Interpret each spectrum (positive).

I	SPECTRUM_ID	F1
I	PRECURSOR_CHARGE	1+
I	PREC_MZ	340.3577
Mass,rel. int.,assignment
340.358,999,C22H46NO+ precursor
88.076,184,C4H10NO+
57.070,26,C4H9+
71.049,15,C4H7O+
108.975,14,
206.861,12,
71.086,11,C5H11+
107.026,11,
70.074,10,
//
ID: Likely formula C22H45NO ([M+H]+, ion C22H46NO+). tR 375 s.
Candidates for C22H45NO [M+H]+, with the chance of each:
N-octadecylbutanamide, CCCCCCCCCCCCCCCCCCNC(=O)CCC 47%
2-methyl-N-octadecylpropanamide, CCCCCCCCCCCCCCCCCCNC(=O)C(C)C 4%
not listed 49%

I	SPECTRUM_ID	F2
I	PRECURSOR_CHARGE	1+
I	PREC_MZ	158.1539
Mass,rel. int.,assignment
158.154,999,C9H20NO+ precursor
102.092,324,C5H12NO+ (loss of C4H8)
100.076,248,C5H10NO+ (loss of C4H10)
99.080,181,C6H11O+ (loss of C3H9N)
57.070,77,C4H9+ (loss of C5H11NO)
60.045,54,C2H6NO+ (loss of C7H14)
143.813,37,
89.082,34,
79.883,33,
//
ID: Likely formula C9H19NO ([M+H]+, ion C9H20NO+). tR 378 s.
Candidates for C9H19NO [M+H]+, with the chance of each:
N,N-dibutylformamide, CCCCN(C=O)CCCC 8%
N-heptylacetamide, CCCCCCCNC(C)=O 5%
3-methyl-N-propylpentanamide, CCCNC(=O)CC(C)CC 5%
not listed 82%

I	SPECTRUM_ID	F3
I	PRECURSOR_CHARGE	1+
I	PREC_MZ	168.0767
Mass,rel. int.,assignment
150.066,999,C7H8N3O+ (loss of H2O)
168.077,719,C7H10N3O2+ precursor
126.066,270,C5H8N3O+ (loss of C2H2O)
125.082,98,
59.061,62,C2H7N2+ (loss of C5H3NO2)
127.060,61,
151.070,58,
127.052,55,
//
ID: Likely formula C7H9N3O2 ([M+H]+, ion C7H10N3O2+). tR 388 s.
Candidates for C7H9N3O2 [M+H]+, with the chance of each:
N-(6-methoxypyrimidin-4-yl)acetamide, COc1cc(NC(C)=O)ncn1 6%
CC(=O)c1c(N)nc(C)[nH]c1=O (in silico) 4%
N-(2-methyl-6-oxo-1H-pyrimidin-4-yl)acetamide, CC(=O)Nc1cc(=O)[nH]c(C)n1 (in silico) 3%
not listed 87%

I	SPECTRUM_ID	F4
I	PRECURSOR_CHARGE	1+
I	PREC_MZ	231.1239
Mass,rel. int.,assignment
231.124,999,C12H15N4O+ precursor
150.066,216,C7H8N3O+ (loss of C5H7N)
148.087,124,C8H10N3+ (loss of C4H5NO)
107.060,114,C6H7N2+ (loss of C6H8N2O)
83.061,103,C4H7N2+ (loss of C8H8N2O)
149.071,71,C8H9N2O+ (loss of C4H6N2)
82.065,61,C5H8N+ (loss of C7H7N3O)
190.097,50,C10H12N3O+ (loss of C2H3N)
189.114,42,C10H13N4+ (loss of C2H2O)
165.963,39,
125.071,35,C6H9N2O+ (loss of C6H6N2)
121.973,32,
167.962,15,
123.973,12,
120.965,11,
124.086,10,C6H10N3+ (loss of C6H5NO)
118.948,10,
85.103,9,
169.097,9,
//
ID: Likely formula C12H14N4O ([M+H]+, ion C12H15N4O+). tR 395 s.
Candidates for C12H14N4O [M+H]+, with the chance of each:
Cc1cc(-n2c(C)nc(C)cc2=O)nc(C)n1 (in silico) 6%
Cc1cc(N2N=C(C3CC3)CC2=O)nc(C)n1 4%
not listed 90%

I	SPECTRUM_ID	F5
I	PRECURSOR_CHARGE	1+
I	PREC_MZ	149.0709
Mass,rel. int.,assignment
149.071,999,C8H9N2O+ precursor
68.050,134,C4H6N+ (loss of C4H3NO)
84.044,50,C4H6NO+ (loss of C4H3N)
121.076,40,C7H9N2+ (loss of CO)
67.030,35,C3H3N2+ (loss of C5H6O)
108.056,35,C7H8O+•
80.050,32,C5H6N+ (loss of C3H3NO)
88.039,27,
58.989,26,
63.895,21,
//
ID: The ion is C8H9N2O+. tR 398 s.

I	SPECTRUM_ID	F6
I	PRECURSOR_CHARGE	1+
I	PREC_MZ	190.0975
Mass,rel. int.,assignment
190.097,999,C10H12N3O+ precursor
107.060,520,C6H7N2+ (loss of C4H5NO)
125.071,449,C6H9N2O+ (loss of C4H3N)
84.045,206,C4H6NO+ (loss of C6H6N2)
66.034,113,C4H4N+ (loss of C6H8N2O)
148.087,108,C8H10N3+ (loss of C2H2O)
123.973,87,
150.055,51,
122.964,49,
120.949,31,
130.086,29,
84.081,28,
121.973,27,
130.025,24,
167.962,22,
104.008,22,
149.071,21,C8H9N2O+ (loss of C2H3N)
//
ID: Likely formula C10H11N3O ([M+H]+, ion C10H12N3O+). tR 404 s.
Candidates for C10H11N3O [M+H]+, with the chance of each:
Cc1cc(C)n2c(=O)cc(C)nc2n1 (in silico) 20%
not listed 80%

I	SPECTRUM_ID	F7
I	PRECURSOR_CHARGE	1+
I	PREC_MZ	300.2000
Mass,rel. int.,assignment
89.060,999,C4H9O2+ from *CCOCCO
133.086,431,C6H13O3+ from *CCOCCOCCO
283.175,284,C12H27O7+ (loss of NH3)
177.112,101,
235.190,81,
124.835,75,
193.029,69,
146.099,61,
//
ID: [M+NH4]+ of C12H26O7: Hexaethylene glycol, OCCOCCOCCOCCOCCOCCO. tR 413 s.
Candidates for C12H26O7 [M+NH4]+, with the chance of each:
Hexaethylene glycol, OCCOCCOCCOCCOCCOCCO 92%
not listed 8%

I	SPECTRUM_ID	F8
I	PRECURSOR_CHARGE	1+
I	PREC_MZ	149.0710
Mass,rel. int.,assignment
149.071,999,C8H9N2O+ precursor
68.050,117,C4H6N+ (loss of C4H3NO)
84.045,59,C4H6NO+ (loss of C4H3N)
121.076,51,C7H9N2+ (loss of CO)
108.056,47,C7H8O+•
122.071,36,
109.077,34,
107.060,31,C6H7N2+ (loss of C2H2O)
//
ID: The ion is C8H9N2O+. tR 418 s.

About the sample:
Source given for the study: environmental samples
MS platform: Q Exactive
Preparation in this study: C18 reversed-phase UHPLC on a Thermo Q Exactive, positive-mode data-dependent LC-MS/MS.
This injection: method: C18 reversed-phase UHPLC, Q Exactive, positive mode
Study: EMP 500 Metabolomics
